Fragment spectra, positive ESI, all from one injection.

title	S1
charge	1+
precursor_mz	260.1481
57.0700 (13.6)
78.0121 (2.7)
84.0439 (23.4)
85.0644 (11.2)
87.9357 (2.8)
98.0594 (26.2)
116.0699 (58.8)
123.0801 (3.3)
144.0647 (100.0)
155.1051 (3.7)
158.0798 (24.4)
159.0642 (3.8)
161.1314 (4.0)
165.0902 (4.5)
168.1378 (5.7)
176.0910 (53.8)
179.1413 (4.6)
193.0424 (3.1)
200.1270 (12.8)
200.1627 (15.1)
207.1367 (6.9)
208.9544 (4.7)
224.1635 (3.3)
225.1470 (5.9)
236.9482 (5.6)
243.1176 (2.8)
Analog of aminoadipic acid-C5:0 (CCCCC(=O)NC(CCCC(=O)O)C(=O)O); mass difference +14.0157, +CH2. Ion C12H22NO5+, neutral C12H21NO5. The scaffold is a hypothesis. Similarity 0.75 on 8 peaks. Observed at 331 s.
Peak assignments: 176.0910 C7H14NO4+ (C5H8O lost); 159.0642 C7H11O4+ (C5H11NO lost); 158.0798 C7H12NO3+ (C5H10O2 lost); 144.0647 C6H10NO3+ (C6H12O2 lost); 116.0699 C5H10NO2+ (C7H12O3 lost); 98.0594 C5H8NO+ (C7H14O4 lost); 85.0644 C5H9O+ (C7H13NO4 lost); 84.0439 C4H6NO+ (C8H16O4 lost); 57.0700 C4H9+

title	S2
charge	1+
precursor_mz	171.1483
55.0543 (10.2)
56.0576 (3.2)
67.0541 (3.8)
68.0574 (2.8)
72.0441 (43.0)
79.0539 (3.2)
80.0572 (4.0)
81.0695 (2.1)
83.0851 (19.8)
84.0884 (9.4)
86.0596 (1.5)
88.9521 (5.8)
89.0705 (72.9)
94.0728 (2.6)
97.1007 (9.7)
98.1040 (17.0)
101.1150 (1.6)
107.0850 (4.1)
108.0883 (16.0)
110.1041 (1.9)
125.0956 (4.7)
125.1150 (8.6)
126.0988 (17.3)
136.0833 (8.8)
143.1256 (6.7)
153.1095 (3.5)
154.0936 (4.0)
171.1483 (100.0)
Likely formula C9H18N2O ([M+H]+, ion C9H19N2O+). Observed at 315 s.
Peak assignments: 171.1483 C9H19N2O+ precursor; 125.0956 C8H13O+ (CH6N2 lost); 107.0850 C8H11+ (CH8N2O lost); 97.1007 C7H13+ (C2H6N2O lost); 89.0705 C3H9N2O+ (C6H10 lost); 83.0851 C6H11+ (C3H8N2O lost); 79.0539 C6H7+ (C3H12N2O lost); 72.0441 C3H6NO+ (C6H13N lost); 67.0541 C5H7+ (C4H12N2O lost); 55.0543 C4H7+ (C5H12N2O lost)

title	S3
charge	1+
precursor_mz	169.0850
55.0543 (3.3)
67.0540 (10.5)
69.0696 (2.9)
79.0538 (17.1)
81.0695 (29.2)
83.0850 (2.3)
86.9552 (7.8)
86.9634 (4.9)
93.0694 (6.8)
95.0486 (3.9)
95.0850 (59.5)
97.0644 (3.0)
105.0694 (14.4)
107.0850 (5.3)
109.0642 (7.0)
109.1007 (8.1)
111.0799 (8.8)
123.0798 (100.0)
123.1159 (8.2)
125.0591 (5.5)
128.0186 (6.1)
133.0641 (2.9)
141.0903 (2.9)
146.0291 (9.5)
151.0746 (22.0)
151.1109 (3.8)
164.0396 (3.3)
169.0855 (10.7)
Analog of Terrein (CCCC1CC(=O)C(=O)C1=O); mass difference +14.0157, +CH2. Ion C9H13O3+, neutral C9H12O3. The formula is firmer than the structure. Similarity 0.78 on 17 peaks. Observed at 319 s.
Peak assignments: 169.0855 C9H13O3+ precursor; 151.0746 C9H11O2+ (H2O lost); 141.0903 C8H13O2+ (CO lost); 133.0641 C9H9O+ (2 H2O lost); 125.0591 C7H9O2+ (C2H4O lost); 123.0798 C8H11O+ (CH2O2 lost); 111.0799 C7H11O+ (C2H2O2 lost); 109.0642 C7H9O+ (C2H4O2 lost); 107.0850 C8H11+ (CH2O3 lost); 105.0694 C8H9+ (CH2O2 + H2O lost); 97.0644 C6H9O+ (C3H4O2 lost); 95.0850 C7H11+ (C2H2O3 lost); 95.0486 C6H7O+ (C3H6O2 lost); 93.0694 C7H9+ (C2H4O3 lost); 81.0695 C6H9+ (C3H4O3 lost); 79.0538 C6H7+ (C3H6O3 lost); 69.0696 C5H9+ (C4H4O3 lost); 67.0540 C5H7+ (C4H6O3 lost); 55.0543 C4H7+ (C5H6O3 lost)

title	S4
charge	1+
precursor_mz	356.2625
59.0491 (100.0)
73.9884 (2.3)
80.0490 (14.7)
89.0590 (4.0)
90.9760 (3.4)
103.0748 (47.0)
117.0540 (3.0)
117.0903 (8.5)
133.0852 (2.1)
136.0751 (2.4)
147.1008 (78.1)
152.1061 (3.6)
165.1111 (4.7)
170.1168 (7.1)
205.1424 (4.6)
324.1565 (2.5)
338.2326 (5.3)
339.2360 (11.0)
Likely formula C16H34O7 ([M+NH4]+, ion C16H38NO7+). Class: Organooxygen compounds. Observed at 308 s.
Peak assignments: 339.2360 C16H35O7+ (NH3 lost); 170.1168 C9H16NO2+ (C7H22O5 lost); 165.1111 C7H17O4+ (C9H21NO3 lost); 147.1008 C7H15O3+; 117.0903 C6H13O2+; 103.0748 C5H11O2+; 59.0491 C3H7O+

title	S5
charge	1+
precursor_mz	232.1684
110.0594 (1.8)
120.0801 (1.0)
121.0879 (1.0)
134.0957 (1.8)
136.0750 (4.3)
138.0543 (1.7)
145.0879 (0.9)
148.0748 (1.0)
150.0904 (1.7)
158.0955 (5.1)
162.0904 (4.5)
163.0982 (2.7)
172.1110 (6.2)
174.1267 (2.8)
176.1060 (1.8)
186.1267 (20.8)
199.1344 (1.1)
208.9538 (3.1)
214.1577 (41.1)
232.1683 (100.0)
Composition C15H22NO+; not identified further. Observed at 306 s.
Peak assignments: 232.1683 C15H22NO+ precursor; 214.1577 C15H20N+ (H2O lost); 186.1267 C13H16N+ (C2H6O lost); 176.1060 C11H14NO+ (C4H8 lost); 174.1267 C12H16N+ (C3H6O lost); 172.1110 C12H14N+ (C3H8O lost); 162.0904 C10H12NO+ (C5H10 lost); 158.0955 C11H12N+ (C4H10O lost); 150.0904 C9H12NO+ (C6H10 lost); 136.0750 C8H10NO+ (C7H12 lost); 134.0957 C9H12N+ (C6H10O lost); 110.0594 C6H8NO+ (C9H14 lost)

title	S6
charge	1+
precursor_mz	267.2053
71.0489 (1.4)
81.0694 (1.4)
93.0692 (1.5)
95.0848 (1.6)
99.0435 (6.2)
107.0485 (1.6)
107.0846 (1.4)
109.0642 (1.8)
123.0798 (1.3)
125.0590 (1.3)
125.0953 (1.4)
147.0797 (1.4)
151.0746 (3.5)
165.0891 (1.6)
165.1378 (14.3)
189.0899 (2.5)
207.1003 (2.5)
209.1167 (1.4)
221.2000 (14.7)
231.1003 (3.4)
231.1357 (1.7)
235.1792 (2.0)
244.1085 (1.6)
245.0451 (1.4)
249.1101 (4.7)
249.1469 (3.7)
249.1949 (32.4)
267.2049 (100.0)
Best ion formula, uncertain: C15H27N2O2+. Observed at 330 s.
Peak assignments: 267.2049 C15H27N2O2+ precursor; 249.1949 C15H25N2O+ (H2O lost); 235.1792 C14H23N2O+ (CH4O lost); 221.2000 C14H25N2+ (CH2O2 lost); 165.1378 C10H17N2+ (C5H10O2 lost); 165.0891 C10H13O2+ (C5H14N2 lost); 151.0746 C9H11O2+ (C6H16N2 lost); 125.0953 C8H13O+ (C7H14N2O lost); 125.0590 C7H9O2+ (C8H18N2 lost); 123.0798 C8H11O+ (C7H16N2O lost); 109.0642 C7H9O+ (C8H18N2O lost); 107.0846 C8H11+ (C7H16N2O2 lost); 107.0485 C7H7O+ (C8H20N2O lost); 99.0435 C5H7O2+ (C10H20N2 lost); 95.0848 C7H11+ (C8H16N2O2 lost); 93.0692 C7H9+ (C8H18N2O2 lost); 81.0694 C6H9+ (C9H18N2O2 lost); 71.0489 C4H7O+ (C11H20N2O lost)

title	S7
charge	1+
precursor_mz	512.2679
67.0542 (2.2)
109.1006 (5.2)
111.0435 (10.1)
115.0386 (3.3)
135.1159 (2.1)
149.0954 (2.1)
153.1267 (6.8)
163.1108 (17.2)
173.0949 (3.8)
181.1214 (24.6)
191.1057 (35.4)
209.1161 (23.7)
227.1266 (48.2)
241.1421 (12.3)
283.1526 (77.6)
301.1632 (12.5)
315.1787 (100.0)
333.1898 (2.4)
Likely formula C22H38O12 ([M+NH4]+, ion C22H42NO12+). Observed at 322 s.
Peak assignments: 315.1787 C16H27O6+ (C6H15NO6 lost); 301.1632 C15H25O6+; 241.1421 C13H21O4+; 227.1266 C12H19O4+; 209.1161 C12H17O3+; 191.1057 C12H15O2+; 181.1214 C11H17O2+; 163.1108 C11H15O+; 153.1267 C10H17O+; 111.0435 C6H7O2+; 109.1006 C8H13+

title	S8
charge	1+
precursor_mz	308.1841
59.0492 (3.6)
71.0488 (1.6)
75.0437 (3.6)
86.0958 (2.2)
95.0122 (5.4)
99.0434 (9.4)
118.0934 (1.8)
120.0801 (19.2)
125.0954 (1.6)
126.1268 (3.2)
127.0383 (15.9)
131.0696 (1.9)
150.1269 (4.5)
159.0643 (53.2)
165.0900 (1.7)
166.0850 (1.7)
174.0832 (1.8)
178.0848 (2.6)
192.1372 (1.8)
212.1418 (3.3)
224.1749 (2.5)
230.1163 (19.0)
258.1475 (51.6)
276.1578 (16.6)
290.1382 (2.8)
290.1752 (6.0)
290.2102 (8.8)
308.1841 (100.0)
Likely formula C17H25NO4 ([M+H]+, ion C17H26NO4+). Observed at 330 s.
Peak assignments: 308.1841 C17H26NO4+ precursor; 276.1578 C16H22NO3+ (CH4O lost); 258.1475 C16H20NO2+ (CH6O2 lost); 230.1163 C14H16NO2+ (C3H10O2 lost); 212.1418 C15H18N+ (C2H8O4 lost); 178.0848 C10H12NO2+ (C7H14O2 lost); 159.0643 C7H11O4+ (C10H15N lost); 150.1269 C10H16N+ (C7H10O4 lost); 127.0383 C6H7O3+ (C11H19NO lost); 126.1268 C8H16N+ (C9H10O4 lost); 120.0801 C8H10N+ (C9H16O4 lost); 99.0434 C5H7O2+; 95.0122 C5H3O2+; 86.0958 C5H12N+; 75.0437 C3H7O2+; 59.0492 C3H7O+

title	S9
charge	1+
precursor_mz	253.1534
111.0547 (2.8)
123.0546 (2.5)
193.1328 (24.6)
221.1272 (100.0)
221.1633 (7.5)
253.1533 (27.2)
Likely formula C13H20N2O3 ([M+H]+, ion C13H21N2O3+). Observed at 311 s.
Peak assignments: 253.1533 C13H21N2O3+ precursor; 221.1272 C12H17N2O2+ (CH4O lost); 193.1328 C11H17N2O+ (C2H4O2 lost)

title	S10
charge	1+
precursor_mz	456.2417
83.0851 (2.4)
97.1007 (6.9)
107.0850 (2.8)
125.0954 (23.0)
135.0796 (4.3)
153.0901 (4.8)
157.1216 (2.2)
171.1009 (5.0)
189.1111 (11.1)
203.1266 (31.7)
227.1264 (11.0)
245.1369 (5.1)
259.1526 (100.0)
Likely formula C19H34O11 ([M+NH4]+, ion C19H38NO11+). Observed at 304 s.
Peak assignments: 259.1526 C13H23O5+ (C6H15NO6 lost); 245.1369 C12H21O5+; 227.1264 C12H19O4+; 203.1266 C10H19O4+; 189.1111 C9H17O4+; 171.1009 C9H15O3+; 153.0901 C9H13O2+; 135.0796 C9H11O+; 125.0954 C8H13O+; 97.1007 C7H13+

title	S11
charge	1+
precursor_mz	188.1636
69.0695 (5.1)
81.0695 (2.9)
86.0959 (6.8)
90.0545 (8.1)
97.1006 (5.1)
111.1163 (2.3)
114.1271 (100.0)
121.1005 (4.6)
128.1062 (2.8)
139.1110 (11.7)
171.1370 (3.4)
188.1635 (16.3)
Composition C10H22NO2+; not identified further. Class: Carboxylic acids and derivatives. Observed at 311 s.
Peak assignments: 188.1635 C10H22NO2+ precursor; 139.1110 C9H15O+ (CH7NO lost); 121.1005 C9H13+ (CH9NO2 lost); 114.1271 C7H16N+ (C3H6O2 lost); 97.1006 C7H13+ (C3H9NO2 lost); 90.0545 C3H8NO2+ (C7H14 lost); 86.0959 C5H12N+ (C5H10O2 lost); 69.0695 C5H9+ (C5H13NO2 lost)

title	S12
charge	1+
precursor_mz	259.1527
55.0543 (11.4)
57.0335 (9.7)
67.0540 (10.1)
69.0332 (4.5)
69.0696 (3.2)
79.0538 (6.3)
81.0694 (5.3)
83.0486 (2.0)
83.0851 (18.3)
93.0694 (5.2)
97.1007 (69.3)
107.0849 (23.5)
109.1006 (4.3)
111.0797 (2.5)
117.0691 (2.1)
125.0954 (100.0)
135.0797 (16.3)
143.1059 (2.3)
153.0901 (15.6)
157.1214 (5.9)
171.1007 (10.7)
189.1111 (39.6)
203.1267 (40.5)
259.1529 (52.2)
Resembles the [M+H]+ spectrum of Diethyl 2-methyl-3-oxosuccinate (CCOC(=O)C(=O)C(C)C(=O)OCC, m/z 203.0914); the precursor differs by +C4H8. That gives C13H22O5 ([M+H]+). The link is tentative. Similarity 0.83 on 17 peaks. Observed at 317 s.
Peak assignments: 259.1529 C13H23O5+ precursor; 203.1267 C10H19O4+ (C3H4O lost); 157.1214 C9H17O2+ (C4H6O3 lost); 153.0901 C9H13O2+ (C4H10O3 lost); 135.0797 C9H11O+ (C4H12O4 lost); 125.0954 C8H13O+ (C5H10O4 lost); 107.0849 C8H11+ (C5H12O5 lost); 97.1007 C7H13+ (C6H10O5 lost); 93.0694 C7H9+ (C6H14O5 lost); 83.0851 C6H11+ (C7H12O5 lost); 81.0694 C6H9+ (C7H14O5 lost); 79.0538 C6H7+ (C7H16O5 lost); 69.0696 C5H9+ (C8H14O5 lost); 69.0332 C4H5O+ (C9H18O4 lost); 67.0540 C5H7+ (C8H16O5 lost); 57.0335 C3H5O+; 55.0543 C4H7+

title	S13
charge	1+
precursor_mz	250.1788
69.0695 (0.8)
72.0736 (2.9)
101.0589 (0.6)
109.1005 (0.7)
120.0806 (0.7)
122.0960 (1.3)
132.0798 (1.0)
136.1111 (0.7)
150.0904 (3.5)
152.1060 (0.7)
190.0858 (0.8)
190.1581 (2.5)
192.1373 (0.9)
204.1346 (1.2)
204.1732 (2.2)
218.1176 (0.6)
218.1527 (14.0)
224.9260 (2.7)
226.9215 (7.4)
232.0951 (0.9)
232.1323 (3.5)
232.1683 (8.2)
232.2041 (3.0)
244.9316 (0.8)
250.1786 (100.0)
Composition C15H24NO2+; not identified further. Observed at 319 s.
Peak assignments: 250.1786 C15H24NO2+ precursor; 232.1683 C15H22NO+ (H2O lost); 218.1527 C14H20NO+ (CH4O lost); 204.1732 C14H22N+ (CH2O2 lost); 192.1373 C12H18NO+ (C3H6O lost); 190.1581 C13H20N+ (C2H4O2 lost); 152.1060 C9H14NO+ (C6H10O lost); 150.0904 C9H12NO+ (C6H12O lost); 136.1111 C9H14N+ (C6H10O2 lost); 132.0798 C9H10N+ (C6H14O2 lost); 122.0960 C8H12N+ (C7H12O2 lost); 120.0806 C8H10N+ (C7H14O2 lost); 109.1005 C8H13+ (C7H11NO2 lost); 101.0589 C5H9O2+ (C10H15N lost); 69.0695 C5H9+ (C10H15NO2 lost)

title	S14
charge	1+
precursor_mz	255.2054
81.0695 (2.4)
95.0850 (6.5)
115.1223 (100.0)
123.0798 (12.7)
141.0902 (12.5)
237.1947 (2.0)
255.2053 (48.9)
Composition C14H27N2O2+; not identified further. Observed at 306 s.
Peak assignments: 255.2053 C14H27N2O2+ precursor; 141.0902 C8H13O2+ (C6H14N2 lost); 123.0798 C8H11O+ (C6H16N2O lost); 115.1223 C6H15N2+ (C8H12O2 lost); 95.0850 C7H11+ (C7H16N2O2 lost)

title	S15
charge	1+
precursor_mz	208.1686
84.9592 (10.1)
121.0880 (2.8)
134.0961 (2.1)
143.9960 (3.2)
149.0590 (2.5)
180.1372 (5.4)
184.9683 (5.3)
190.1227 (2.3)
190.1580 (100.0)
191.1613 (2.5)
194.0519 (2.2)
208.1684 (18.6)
Likely formula C13H21NO ([M+H]+, ion C13H22NO+). Observed at 323 s.
Peak assignments: 208.1684 C13H22NO+ precursor; 190.1580 C13H20N+ (H2O lost); 180.1372 C11H18NO+ (C2H4 lost)
Structure candidates for C13H21NO [M+H]+, most likely first: 2-(pentan-2-ylamino)-1-phenylethanol, CCCC(C)NCC(O)c1ccccc1: 0.06; 2-(pentylamino)-1-phenylethanol, CCCCCNCC(O)c1ccccc1: 0.03; 2-(3-methylbutylamino)-1-phenylethanol, CC(C)CCNCC(O)c1ccccc1: 0.03; not listed: 0.88

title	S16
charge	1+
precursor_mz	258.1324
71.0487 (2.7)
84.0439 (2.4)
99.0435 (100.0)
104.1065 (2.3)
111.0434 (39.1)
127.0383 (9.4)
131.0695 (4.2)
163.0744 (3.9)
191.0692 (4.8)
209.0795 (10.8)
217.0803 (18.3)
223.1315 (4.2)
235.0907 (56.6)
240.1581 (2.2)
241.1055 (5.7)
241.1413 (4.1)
Likely formula C12H16O5 ([M+NH4]+, ion C12H20NO5+). Observed at 305 s.
Peak assignments: 241.1055 C12H17O5+ (NH3 lost); 209.0795 C11H13O4+ (CH7NO lost); 191.0692 C11H11O3+ (CH9NO2 lost); 131.0695 C6H11O3+ (C6H9NO2 lost); 127.0383 C6H7O3+ (C6H13NO2 lost); 111.0434 C6H7O2+ (C6H13NO3 lost); 99.0435 C5H7O2+ (C7H13NO3 lost)

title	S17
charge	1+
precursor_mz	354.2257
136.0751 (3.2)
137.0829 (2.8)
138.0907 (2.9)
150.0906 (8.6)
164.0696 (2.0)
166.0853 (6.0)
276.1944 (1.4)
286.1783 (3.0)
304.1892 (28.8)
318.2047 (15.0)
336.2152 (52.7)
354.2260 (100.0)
Likely formula C19H31NO5 ([M+H]+, ion C19H32NO5+). Observed at 324 s.
Peak assignments: 354.2260 C19H32NO5+ precursor; 336.2152 C19H30NO4+ (H2O lost); 318.2047 C19H28NO3+ (2 H2O lost); 304.1892 C18H26NO3+ (CH6O2 lost); 286.1783 C18H24NO2+ (CH8O3 lost); 166.0853 C9H12NO2+ (C10H20O3 lost); 150.0906 C9H12NO+; 138.0907 C8H12NO+; 136.0751 C8H10NO+

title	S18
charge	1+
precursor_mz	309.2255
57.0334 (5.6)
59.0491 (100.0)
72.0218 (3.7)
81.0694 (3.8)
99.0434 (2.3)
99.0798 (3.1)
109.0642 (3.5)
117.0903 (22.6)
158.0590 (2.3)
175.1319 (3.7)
Likely formula C15H32O6 ([M+H]+, ion C15H33O6+). Observed at 318 s.
Peak assignments: 117.0903 C6H13O2+ (C9H20O4 lost); 59.0491 C3H7O+; 57.0334 C3H5O+
Structure candidates for C15H32O6 [M+H]+, most likely first: PPG (5), CC(O)COC(C)COC(C)COC(C)COC(C)CO: 0.28; CC(O)COCC(C)OC(C)COCC(C)OC(C)CO: 0.08; CC(O)COC(C)COCC(C)OCC(C)OCC(C)O: 0.04; OCCCOCCCOCCCOCCCOCCCO: 0.03; not listed: 0.57

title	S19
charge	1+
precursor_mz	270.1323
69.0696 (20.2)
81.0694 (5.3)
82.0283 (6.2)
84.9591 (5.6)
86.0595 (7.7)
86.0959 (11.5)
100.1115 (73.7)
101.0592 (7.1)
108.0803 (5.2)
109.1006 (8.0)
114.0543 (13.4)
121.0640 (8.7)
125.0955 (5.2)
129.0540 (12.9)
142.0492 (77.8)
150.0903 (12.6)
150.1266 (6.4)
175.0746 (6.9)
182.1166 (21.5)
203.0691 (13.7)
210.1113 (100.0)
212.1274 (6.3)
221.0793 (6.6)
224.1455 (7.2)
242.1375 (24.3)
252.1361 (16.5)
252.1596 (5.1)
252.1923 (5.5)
Composition C13H20NO5+; not identified further. Observed at 311 s.
Peak assignments: 242.1375 C12H20NO4+ (CO lost); 221.0793 C12H13O4+ (CH7NO lost); 212.1274 C11H18NO3+ (C2H2O2 lost); 210.1113 C11H16NO3+ (C2H4O2 lost); 203.0691 C12H11O3+ (CH9NO2 lost); 182.1166 C10H16NO2+ (C3H4O3 lost); 175.0746 C11H11O2+ (C2H9NO3 lost); 150.1266 C10H16N+ (C3H4O5 lost); 150.0903 C9H12NO+ (C4H8O4 lost); 142.0492 C6H8NO3+ (C7H12O2 lost); 129.0540 C6H9O3+ (C7H11NO2 lost); 125.0955 C8H13O+ (C5H7NO4 lost); 121.0640 C8H9O+ (C5H11NO4 lost); 114.0543 C5H8NO2+ (C8H12O3 lost); 109.1006 C8H13+ (C5H7NO5 lost); 108.0803 C7H10N+ (C6H10O5 lost); 101.0592 C5H9O2+ (C8H11NO3 lost); 100.1115 C6H14N+ (C7H6O5 lost); 86.0959 C5H12N+ (C8H8O5 lost); 86.0595 C4H8NO+ (C9H12O4 lost); 82.0283 C4H4NO+ (C9H16O4 lost); 81.0694 C6H9+ (C7H11NO5 lost); 69.0696 C5H9+

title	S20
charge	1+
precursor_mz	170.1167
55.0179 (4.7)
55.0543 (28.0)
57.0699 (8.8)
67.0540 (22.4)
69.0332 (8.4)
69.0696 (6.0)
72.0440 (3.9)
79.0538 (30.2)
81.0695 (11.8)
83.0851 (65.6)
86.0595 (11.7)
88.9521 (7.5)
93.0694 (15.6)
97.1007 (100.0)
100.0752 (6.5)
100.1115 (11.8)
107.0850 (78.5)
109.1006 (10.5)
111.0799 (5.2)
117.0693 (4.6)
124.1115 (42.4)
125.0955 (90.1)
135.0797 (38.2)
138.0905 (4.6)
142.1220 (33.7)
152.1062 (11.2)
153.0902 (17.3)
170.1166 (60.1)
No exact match. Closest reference: Azelaic acid, O=C(O)CCCCCCCC(=O)O ([M+H-H2O]+ 171.1016), shifted by -0.9840 (+HN -O). That gives C9H16NO2+. The scaffold is a hypothesis. Observed at 312 s.
Peak assignments: 170.1166 C9H16NO2+ precursor; 153.0902 C9H13O2+ (NH3 lost); 152.1062 C9H14NO+ (H2O lost); 135.0797 C9H11O+ (H2O + NH3 lost); 125.0955 C8H13O+ (CH3NO lost); 124.1115 C8H14N+ (CH2O2 lost); 111.0799 C7H11O+ (C2H5NO lost); 107.0850 C8H11+ (CH5NO2 lost); 100.1115 C6H14N+ (C3H2O2 lost); 97.1007 C7H13+ (C2H3NO2 lost); 93.0694 C7H9+ (C2H7NO2 lost); 83.0851 C6H11+ (C3H5NO2 lost); 81.0695 C6H9+ (C3H7NO2 lost); 79.0538 C6H7+ (C3H9NO2 lost); 72.0440 C3H6NO+ (C6H10O lost); 69.0696 C5H9+ (C4H7NO2 lost); 69.0332 C4H5O+ (C5H11NO lost); 67.0540 C5H7+ (C4H9NO2 lost); 55.0543 C4H7+ (C5H9NO2 lost); 55.0179 C3H3O+ (C6H13NO lost)

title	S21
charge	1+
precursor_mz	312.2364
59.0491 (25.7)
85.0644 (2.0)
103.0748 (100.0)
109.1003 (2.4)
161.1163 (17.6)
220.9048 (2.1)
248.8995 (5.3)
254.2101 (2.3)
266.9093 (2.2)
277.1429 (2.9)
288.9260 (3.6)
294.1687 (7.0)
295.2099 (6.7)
Likely formula C14H30O6 ([M+NH4]+, ion C14H34NO6+). Observed at 303 s.
Peak assignments: 295.2099 C14H31O6+ (NH3 lost); 161.1163 C8H17O3+ (C6H17NO3 lost); 103.0748 C5H11O2+; 59.0491 C3H7O+

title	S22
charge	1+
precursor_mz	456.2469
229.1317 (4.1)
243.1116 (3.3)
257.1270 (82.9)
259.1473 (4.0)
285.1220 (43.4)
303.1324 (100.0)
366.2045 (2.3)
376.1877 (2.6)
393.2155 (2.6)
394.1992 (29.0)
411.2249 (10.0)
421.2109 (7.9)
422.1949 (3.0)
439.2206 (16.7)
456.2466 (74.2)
Composition C25H34N3O5+; not identified further. Observed at 331 s.
Peak assignments: 456.2466 C25H34N3O5+ precursor; 439.2206 C25H31N2O5+ (NH3 lost); 421.2109 C25H29N2O4+ (H2O + NH3 lost); 411.2249 C24H31N2O4+ (CH3NO lost); 394.1992 C24H28NO4+ (CH6N2O lost); 303.1324 C16H19N2O4+ (C9H15NO lost); 285.1220 C16H17N2O3+ (C9H17NO2 lost); 259.1473 C20H19+ (C5H15N3O5 lost); 257.1270 C15H17N2O2+ (C10H17NO3 lost); 229.1317 C14H17N2O+

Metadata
Listed for the study as a whole: environmental samples, Synechococcus
Acquired on: Q Exactive Plus
Preparation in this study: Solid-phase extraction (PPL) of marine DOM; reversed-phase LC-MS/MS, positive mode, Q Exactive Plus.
Run details: material: algal extract; method: positive mode MS2, Q Exactive Plus
Study: DOM Inter-Laboratory-LCMS-2021-Lab030
Accession: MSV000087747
